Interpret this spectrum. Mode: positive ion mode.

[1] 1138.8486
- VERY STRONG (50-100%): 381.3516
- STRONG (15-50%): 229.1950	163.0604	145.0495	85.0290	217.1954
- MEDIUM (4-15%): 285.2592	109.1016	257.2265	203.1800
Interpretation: C68H116NO12+; most likely C34H56O6 as [2M+NH4]+. No structure assigned. Likely class: Steroids and steroid derivatives. Another ion of the same compound would help confirm this. RT 41.8 min.
Assigned peaks: 381.3516 C28H45+ | 285.2592 C21H33+ | 257.2265 C19H29+ | 229.1950 C17H25+ | 217.1954 C16H25+ | 203.1800 C15H23+ | 163.0604 C6H11O5+ | 145.0495 C6H9O4+ | 109.1016 C8H13+ | 85.0290 C4H5O2+

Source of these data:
Sample origin: Bathymodiolus brooksi
Acquired on: Q Exactive
Preparation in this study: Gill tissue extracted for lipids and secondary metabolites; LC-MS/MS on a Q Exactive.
Material: gill tissue
Data set: Bathymodiolus comp
